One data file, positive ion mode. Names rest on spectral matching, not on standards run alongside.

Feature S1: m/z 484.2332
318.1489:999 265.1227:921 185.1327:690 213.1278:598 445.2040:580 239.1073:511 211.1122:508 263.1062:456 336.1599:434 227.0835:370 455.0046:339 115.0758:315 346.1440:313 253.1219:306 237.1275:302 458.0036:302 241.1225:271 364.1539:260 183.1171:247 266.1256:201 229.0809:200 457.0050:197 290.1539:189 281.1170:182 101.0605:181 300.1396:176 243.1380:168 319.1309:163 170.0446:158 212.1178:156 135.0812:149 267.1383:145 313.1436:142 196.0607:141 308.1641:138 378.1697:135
Composition C27H34NO7+; not identified further. Another ion of the same compound would help confirm this. RT = 12.3 min.
Annotated peaks: 101.0605: C5H9O2+ | 115.0758: C6H11O2+ | 135.0812: C9H11O+ | 170.0446: C7H8NO4+ | 183.1171: C14H15+ | 185.1327: C14H17+ | 196.0607: C9H10NO4+ | 211.1122: C15H15O+ | 213.1278: C15H17O+ | 237.1275: C17H17O+ | 239.1073: C16H15O2+ | 241.1225: C16H17O2+ | 243.1380: C16H19O2+ | 265.1227: C18H17O2+ | 267.1383: C18H19O2+ | 281.1170: C18H17O3+ | 290.1539: C20H20NO+ loss of C7H14O6 | 308.1641: C17H24O5+• | 313.1436: C19H21O4+ loss of C8H13NO3 | 318.1489: C21H20NO2+ loss of C6H14O5 | 336.1599: C21H22NO3+ loss of C6H12O4 | 346.1440: C19H22O6+• | 364.1539: C19H24O7+• | 378.1697: C23H24NO4+ loss of C4H10O3

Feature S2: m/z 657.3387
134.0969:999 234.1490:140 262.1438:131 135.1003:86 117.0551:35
Unassigned. RT = 12.4 min

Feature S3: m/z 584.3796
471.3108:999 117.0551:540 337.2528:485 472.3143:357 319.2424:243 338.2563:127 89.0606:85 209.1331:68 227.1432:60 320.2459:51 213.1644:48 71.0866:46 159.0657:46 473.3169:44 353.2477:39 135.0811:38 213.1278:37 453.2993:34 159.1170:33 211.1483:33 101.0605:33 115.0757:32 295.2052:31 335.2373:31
C31H54NO9+; most likely C31H50O9 as [M+NH4]+. No structure assigned. RT = 12.3 min.
Annotated peaks: 71.0866: C5H11+ | 117.0551: C5H9O3+ | 159.0657: C7H11O4+ | 209.1331: C16H17+ | 213.1644: C16H21+ | 227.1432: C16H19O+ | 319.2424: C24H31+ | 471.3108: C29H43O5+ loss of C2H11NO4

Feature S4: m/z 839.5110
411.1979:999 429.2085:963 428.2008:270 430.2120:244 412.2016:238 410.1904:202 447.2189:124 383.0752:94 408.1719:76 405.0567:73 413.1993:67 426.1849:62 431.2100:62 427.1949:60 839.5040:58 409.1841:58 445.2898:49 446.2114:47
Not annotated. RT = 12.0 min

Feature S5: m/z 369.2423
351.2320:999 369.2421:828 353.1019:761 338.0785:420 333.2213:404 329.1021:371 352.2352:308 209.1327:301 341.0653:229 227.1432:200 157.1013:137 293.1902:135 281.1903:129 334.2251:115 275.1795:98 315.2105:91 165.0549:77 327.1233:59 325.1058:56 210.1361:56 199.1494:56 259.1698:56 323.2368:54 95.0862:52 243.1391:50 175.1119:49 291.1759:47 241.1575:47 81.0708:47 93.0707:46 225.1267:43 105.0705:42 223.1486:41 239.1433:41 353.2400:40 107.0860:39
Composition C24H33O3+; not identified further. RT = 12.0 min.
Annotated peaks: 81.0708: C6H9+ | 93.0707: C7H9+ | 95.0862: C7H11+ | 105.0705: C8H9+ | 157.1013: C12H13+ | 165.0549: C9H9O3+ | 175.1119: C12H15O+ loss of C12H18O2 | 199.1494: C15H19+ loss of C9H14O3 | 209.1327: C16H17+ loss of C8H16O3 | 223.1486: C17H19+ loss of C7H14O3 | 227.1432: C16H19O+ loss of C8H14O2 | 239.1433: C17H19O+ loss of C7H14O2 | 243.1391: C16H19O2+ loss of C8H14O | 259.1698: C17H23O2+ loss of C7H10O | 275.1795: C21H23+ loss of C3H10O3 | 281.1903: C20H25O+ loss of C4H8O2 | 291.1759: C21H23O+ loss of C3H10O2 | 293.1902: C21H25O+ loss of C3H8O2 | 315.2105: C24H27+ loss of 3 H2O | 323.2368: C23H31O+ loss of CH2O2 | 333.2213: C24H29O+ loss of 2 H2O | 351.2320: C24H31O2+ loss of H2O | 369.2421: C24H33O3+ precursor

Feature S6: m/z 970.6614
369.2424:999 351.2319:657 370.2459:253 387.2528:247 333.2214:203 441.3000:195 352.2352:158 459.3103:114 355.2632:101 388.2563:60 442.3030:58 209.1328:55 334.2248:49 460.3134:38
Composition C56H92NO12+; not identified further. Another ion of the same compound would help confirm this. RT = 12.0 min.
Annotated peaks: 209.1328: C16H17+ | 333.2214: C24H29O+ | 351.2319: C24H31O2+ | 355.2632: C24H35O2+ | 369.2424: C24H33O3+ | 387.2528: C24H35O4+ | 441.3000: C28H41O4+ | 459.3103: C28H43O5+

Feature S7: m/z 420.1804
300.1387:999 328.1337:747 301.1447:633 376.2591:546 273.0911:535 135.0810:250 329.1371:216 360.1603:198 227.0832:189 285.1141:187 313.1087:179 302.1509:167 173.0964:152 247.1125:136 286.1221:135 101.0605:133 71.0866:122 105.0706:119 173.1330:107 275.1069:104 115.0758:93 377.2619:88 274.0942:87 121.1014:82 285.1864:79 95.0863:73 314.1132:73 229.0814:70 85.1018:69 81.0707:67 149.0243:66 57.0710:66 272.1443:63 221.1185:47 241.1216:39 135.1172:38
C25H26NO5+; most likely C25H25NO5 as [M+H]+. No structure assigned. RT = 12.1 min.
Annotated peaks: 57.0710: C4H9+ | 71.0866: C5H11+ | 81.0707: C6H9+ | 85.1018: C6H13+ | 95.0863: C7H11+ | 101.0605: C5H9O2+ | 105.0706: C8H9+ | 115.0758: C6H11O2+ | 121.1014: C9H13+ | 135.0810: C9H11O+ | 149.0243: C8H5O3+ | 173.0964: C12H13O+ | 173.1330: C13H17+ | 221.1185: C13H17O3+ loss of C12H9NO2 | 247.1125: C18H15O+ loss of C7H11NO4 | 272.1443: C20H18N+ loss of C5H8O5 | 273.0911: C19H13O2+ loss of C6H13NO3 | 275.1069: C19H15O2+ loss of C6H11NO3 | 285.1141: C17H17O4+ loss of C8H9NO | 286.1221: C17H18O4+• | 300.1387: C21H18NO+ loss of C4H8O4 | 301.1447: C18H21O4+ loss of C7H5NO | 313.1087: C18H17O5+ loss of C7H9N | 328.1337: C22H18NO2+ loss of C3H8O3 | 360.1603: C23H22NO3+ loss of C2H4O2

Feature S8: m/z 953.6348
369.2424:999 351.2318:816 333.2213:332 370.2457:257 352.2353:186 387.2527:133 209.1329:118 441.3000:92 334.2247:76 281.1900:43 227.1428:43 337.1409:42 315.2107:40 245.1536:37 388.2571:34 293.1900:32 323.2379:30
Composition C56H89O12+; not identified further. Another ion of the same compound would help confirm this. RT = 12.0 min.
Annotated peaks: 209.1329: C16H17+ | 281.1900: C20H25O+ | 315.2107: C24H27+ | 333.2213: C24H29O+ | 351.2318: C24H31O2+ | 369.2424: C24H33O3+ | 387.2527: C24H35O4+ | 441.3000: C28H41O4+

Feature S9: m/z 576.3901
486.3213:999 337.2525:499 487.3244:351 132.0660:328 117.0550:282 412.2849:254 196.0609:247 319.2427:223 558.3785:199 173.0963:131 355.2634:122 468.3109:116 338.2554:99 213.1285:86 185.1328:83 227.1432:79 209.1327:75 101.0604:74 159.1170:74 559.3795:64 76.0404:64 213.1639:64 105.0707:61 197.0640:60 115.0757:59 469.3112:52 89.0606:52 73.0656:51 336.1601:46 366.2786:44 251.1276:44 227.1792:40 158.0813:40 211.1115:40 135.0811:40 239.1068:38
Formula only (level 4): ion C33H54NO7+; adduct uncertain. RT = 12.5 min.
Annotated peaks: 73.0656: C4H9O+ | 76.0404: C2H6NO2+ | 101.0604: C5H9O2+ | 105.0707: C8H9+ | 115.0757: C6H11O2+ | 117.0550: C5H9O3+ | 132.0660: C5H10NO3+ | 158.0813: C7H12NO3+ | 159.1170: C12H15+ | 173.0963: C12H13O+ | 185.1328: C14H17+ | 196.0609: C9H10NO4+ | 209.1327: C16H17+ | 213.1285: C15H17O+ | 213.1639: C16H21+ | 227.1432: C16H19O+ | 227.1792: C17H23+ | 251.1276: C14H19O4+ | 337.2525: C24H33O+ | 355.2634: C24H35O2+ | 412.2849: C26H38NO3+ loss of C7H16O4 | 468.3109: C26H44O7+• | 486.3213: C29H44NO5+ loss of C4H10O2 | 558.3785: C33H52NO6+ loss of H2O

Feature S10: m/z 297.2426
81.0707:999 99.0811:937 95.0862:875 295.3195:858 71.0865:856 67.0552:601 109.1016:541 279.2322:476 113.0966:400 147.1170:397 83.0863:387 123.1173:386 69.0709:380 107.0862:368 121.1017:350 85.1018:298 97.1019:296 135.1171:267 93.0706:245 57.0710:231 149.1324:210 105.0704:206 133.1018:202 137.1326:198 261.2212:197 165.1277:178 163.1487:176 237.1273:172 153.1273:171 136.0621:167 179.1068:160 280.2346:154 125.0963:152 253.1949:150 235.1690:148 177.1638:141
Composition C18H33O3+; not identified further. RT = 12.6 min.
Annotated peaks: 57.0710: C4H9+ | 67.0552: C5H7+ | 69.0709: C5H9+ | 71.0865: C5H11+ | 81.0707: C6H9+ | 83.0863: C6H11+ | 85.1018: C6H13+ | 93.0706: C7H9+ | 95.0862: C7H11+ | 97.1019: C7H13+ | 99.0811: C6H11O+ loss of C12H22O2 | 105.0704: C8H9+ loss of C10H24O3 | 107.0862: C8H11+ loss of C10H22O3 | 109.1016: C8H13+ loss of C10H20O3 | 113.0966: C7H13O+ loss of C11H20O2 | 121.1017: C9H13+ loss of C9H20O3 | 123.1173: C9H15+ loss of C9H18O3 | 125.0963: C8H13O+ loss of C10H20O2 | 133.1018: C10H13+ loss of C8H20O3 | 135.1171: C10H15+ loss of C8H18O3 | 137.1326: C10H17+ loss of C8H16O3 | 147.1170: C11H15+ loss of C7H18O3 | 149.1324: C11H17+ loss of C7H16O3 | 153.1273: C10H17O+ loss of C8H16O2 | 163.1487: C12H19+ loss of C6H14O3 | 165.1277: C11H17O+ loss of C7H16O2 | 177.1638: C13H21+ loss of C5H12O3 | 261.2212: C18H29O+ loss of 2 H2O | 279.2322: C18H31O2+ loss of H2O

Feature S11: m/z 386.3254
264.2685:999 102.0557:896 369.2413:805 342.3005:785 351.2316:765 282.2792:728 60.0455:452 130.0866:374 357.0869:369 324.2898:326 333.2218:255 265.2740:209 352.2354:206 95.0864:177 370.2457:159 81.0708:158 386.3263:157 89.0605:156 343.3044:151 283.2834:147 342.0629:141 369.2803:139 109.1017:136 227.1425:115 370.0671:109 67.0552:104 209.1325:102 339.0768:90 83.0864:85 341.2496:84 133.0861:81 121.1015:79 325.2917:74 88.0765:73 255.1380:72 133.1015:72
Composition C22H44NO4+; not identified further. RT = 12.0 min.
Annotated peaks: 60.0455: C2H6NO+ | 67.0552: C5H7+ | 81.0708: C6H9+ | 83.0864: C6H11+ | 88.0765: C4H10NO+ | 95.0864: C7H11+ | 102.0557: C4H8NO2+ | 109.1017: C8H13+ | 121.1015: C9H13+ | 130.0866: C6H12NO2+ | 133.1015: C10H13+ | 264.2685: C18H34N+ loss of C4H10O4 | 282.2792: C18H36NO+ loss of C4H8O3 | 324.2898: C20H38NO2+ loss of C2H6O2 | 342.3005: C20H40NO3+ loss of C2H4O | 386.3263: C22H44NO4+ precursor

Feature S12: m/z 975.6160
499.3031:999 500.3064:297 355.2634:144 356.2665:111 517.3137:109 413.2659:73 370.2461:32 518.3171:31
Composition C56H88NaO12+; not identified further. Likely class: Steroids and steroid derivatives. RT = 12.0 min.
Annotated peaks: 413.2659: C24H38NaO4+

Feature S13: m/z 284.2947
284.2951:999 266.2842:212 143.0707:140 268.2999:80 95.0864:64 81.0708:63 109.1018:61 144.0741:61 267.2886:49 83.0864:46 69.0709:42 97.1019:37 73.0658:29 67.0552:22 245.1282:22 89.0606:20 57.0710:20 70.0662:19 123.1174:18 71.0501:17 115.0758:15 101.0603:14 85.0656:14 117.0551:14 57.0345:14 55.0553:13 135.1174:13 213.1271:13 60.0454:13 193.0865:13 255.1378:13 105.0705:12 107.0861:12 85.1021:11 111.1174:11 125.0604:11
Composition C18H38NO+; not identified further. RT = 11.9 min.
Annotated peaks: 55.0553: C4H7+ | 57.0345: C3H5O+ | 57.0710: C4H9+ | 60.0454: C2H6NO+ | 67.0552: C5H7+ | 69.0709: C5H9+ | 70.0662: C4H8N+ | 71.0501: C4H7O+ | 73.0658: C4H9O+ | 81.0708: C6H9+ | 83.0864: C6H11+ | 85.0656: C5H9O+ loss of C13H29N | 85.1021: C6H13+ loss of C12H25NO | 95.0864: C7H11+ loss of C11H27NO | 97.1019: C7H13+ loss of C11H25NO | 107.0861: C8H11+ loss of C10H27NO | 109.1018: C8H13+ loss of C10H25NO | 111.1174: C8H15+ loss of C10H23NO | 123.1174: C9H15+ loss of C9H23NO | 135.1174: C10H15+ loss of C8H23NO | 266.2842: C18H36N+ loss of H2O | 284.2951: C18H38NO+ precursor

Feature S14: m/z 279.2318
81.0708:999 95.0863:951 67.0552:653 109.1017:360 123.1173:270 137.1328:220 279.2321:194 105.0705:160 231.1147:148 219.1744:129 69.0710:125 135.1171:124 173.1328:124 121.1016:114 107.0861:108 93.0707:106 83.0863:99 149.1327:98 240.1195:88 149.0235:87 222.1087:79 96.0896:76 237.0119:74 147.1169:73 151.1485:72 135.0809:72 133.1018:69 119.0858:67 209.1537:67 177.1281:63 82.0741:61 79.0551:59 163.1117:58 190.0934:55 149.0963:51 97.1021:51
Composition C18H31O2+; not identified further. Likely class: Fatty Acyls. RT = 12.1 min.
Annotated peaks: 67.0552: C5H7+ | 69.0710: C5H9+ | 79.0551: C6H7+ | 81.0708: C6H9+ loss of C12H22O2 | 83.0863: C6H11+ loss of C12H20O2 | 93.0707: C7H9+ loss of C11H22O2 | 95.0863: C7H11+ loss of C11H20O2 | 97.1021: C7H13+ loss of C11H18O2 | 105.0705: C8H9+ loss of C10H22O2 | 107.0861: C8H11+ loss of C10H20O2 | 109.1017: C8H13+ loss of C10H18O2 | 119.0858: C9H11+ loss of C9H20O2 | 121.1016: C9H13+ loss of C9H18O2 | 123.1173: C9H15+ loss of C9H16O2 | 133.1018: C10H13+ loss of C8H18O2 | 135.0809: C9H11O+ loss of C9H20O | 135.1171: C10H15+ loss of C8H16O2 | 137.1328: C10H17+ loss of C8H14O2 | 147.1169: C11H15+ loss of C7H16O2 | 149.0963: C10H13O+ loss of C8H18O | 149.1327: C11H17+ loss of C7H14O2 | 151.1485: C11H19+ loss of C7H12O2 | 163.1117: C11H15O+ loss of C7H16O | 177.1281: C12H17O+ loss of C6H14O | 209.1537: C13H21O2+ loss of C5H10 | 219.1744: C15H23O+ loss of C3H8O | 279.2321: C18H31O2+ precursor

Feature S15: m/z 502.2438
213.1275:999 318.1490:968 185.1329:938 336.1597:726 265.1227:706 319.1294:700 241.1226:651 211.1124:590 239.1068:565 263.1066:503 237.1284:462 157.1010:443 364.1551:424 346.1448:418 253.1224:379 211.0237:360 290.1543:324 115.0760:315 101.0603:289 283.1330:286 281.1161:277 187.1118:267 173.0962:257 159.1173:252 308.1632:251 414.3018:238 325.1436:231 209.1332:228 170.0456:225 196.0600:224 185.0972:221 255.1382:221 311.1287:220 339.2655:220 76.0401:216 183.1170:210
C27H36NO8+; most likely C27H35NO8 as [M+H]+. No structure assigned. RT = 12.3 min.
Annotated peaks: 76.0401: C2H6NO2+ | 101.0603: C5H9O2+ | 115.0760: C6H11O2+ | 157.1010: C12H13+ | 159.1173: C12H15+ | 170.0456: C7H8NO4+ | 173.0962: C12H13O+ | 183.1170: C14H15+ | 185.0972: C13H13O+ | 185.1329: C14H17+ | 187.1118: C13H15O+ | 209.1332: C16H17+ | 211.0237: C9H7O6+ | 211.1124: C15H15O+ | 213.1275: C15H17O+ | 237.1284: C17H17O+ | 239.1068: C16H15O2+ | 241.1226: C16H17O2+ | 253.1224: C17H17O2+ | 255.1382: C17H19O2+ | 263.1066: C18H15O2+ | 265.1227: C18H17O2+ | 283.1330: C18H19O3+ | 290.1543: C20H20NO+ | 308.1632: C17H24O5+• | 311.1287: C19H19O4+ loss of C8H17NO4 | 325.1436: C20H21O4+ loss of C7H15NO4 | 336.1597: C21H22NO3+ loss of C6H14O5

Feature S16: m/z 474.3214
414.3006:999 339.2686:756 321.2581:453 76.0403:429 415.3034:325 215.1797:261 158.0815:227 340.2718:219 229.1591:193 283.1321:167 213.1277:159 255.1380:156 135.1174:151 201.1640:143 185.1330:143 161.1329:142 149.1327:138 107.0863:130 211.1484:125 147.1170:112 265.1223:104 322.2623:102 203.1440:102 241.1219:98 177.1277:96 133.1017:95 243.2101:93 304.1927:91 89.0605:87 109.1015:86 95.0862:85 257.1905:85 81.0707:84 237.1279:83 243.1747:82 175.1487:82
Composition C28H44NO5+; not identified further. RT = 12.1 min.
Annotated peaks: 76.0403: C2H6NO2+ | 81.0707: C6H9+ | 95.0862: C7H11+ | 107.0863: C8H11+ | 109.1015: C8H13+ | 133.1017: C10H13+ | 135.1174: C10H15+ | 147.1170: C11H15+ | 149.1327: C11H17+ | 158.0815: C7H12NO3+ | 161.1329: C12H17+ | 175.1487: C13H19+ | 177.1277: C12H17O+ | 185.1330: C14H17+ | 201.1640: C15H21+ | 203.1440: C14H19O+ | 211.1484: C16H19+ | 213.1277: C15H17O+ | 215.1797: C16H23+ | 229.1591: C16H21O+ | 237.1279: C17H17O+ | 243.1747: C17H23O+ | 255.1380: C17H19O2+ | 257.1905: C18H25O+ | 304.1927: C18H26NO3+ loss of C10H18O2 | 321.2581: C24H33+ loss of C4H11NO5 | 339.2686: C24H35O+ loss of C4H9NO4 | 414.3006: C26H40NO3+ loss of C2H4O2

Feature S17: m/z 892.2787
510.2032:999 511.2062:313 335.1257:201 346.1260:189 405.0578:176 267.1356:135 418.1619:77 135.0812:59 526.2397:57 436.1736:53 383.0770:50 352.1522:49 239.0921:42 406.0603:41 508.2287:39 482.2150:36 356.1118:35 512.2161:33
No confident match or formula. RT = 12.2 min

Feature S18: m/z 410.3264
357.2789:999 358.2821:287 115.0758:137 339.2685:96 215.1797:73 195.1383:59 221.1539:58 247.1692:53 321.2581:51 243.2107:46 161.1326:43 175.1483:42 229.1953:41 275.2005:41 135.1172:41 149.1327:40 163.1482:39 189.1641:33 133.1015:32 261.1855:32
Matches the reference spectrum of Deoxycholic acid. Formula C24H40O4, ion [M+NH4]+, structure CC(CCC(=O)O)C1CCC2C3CCC4CC(O)CCC4(C)C3CC(O)C12C. The isomer ChenoDeoxyCholic acid (CC(CCC(=O)O)C1CCC2C3C(O)CC4CC(O)CCC4(C)C3CCC12C) fits about as well. RT = 11.9 min.
Annotated peaks: 133.1015: C10H13+ | 135.1172: C10H15+ | 149.1327: C11H17+ | 161.1326: C12H17+ | 163.1482: C12H19+ | 175.1483: C13H19+ | 189.1641: C14H21+ | 195.1383: C12H19O2+ | 215.1797: C16H23+ loss of C8H21NO4 | 221.1539: C14H21O2+ loss of C10H23NO2 | 321.2581: C24H33+ loss of H11NO4 | 339.2685: C24H35O+ loss of H9NO3 | 357.2789: C24H37O2+ loss of 2 H2O + NH3

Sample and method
Source: Fusarium fujikuroi
Mass spectrometer: Q Exactive
Sample metadata: material: culture extract; medium: low-nitrogen ICI medium (6 mM NH4NO3); treatment: conditioned medium of R. solanacearum ΔrmyA mutant (no ralsolamycin)
Project: Fusarium
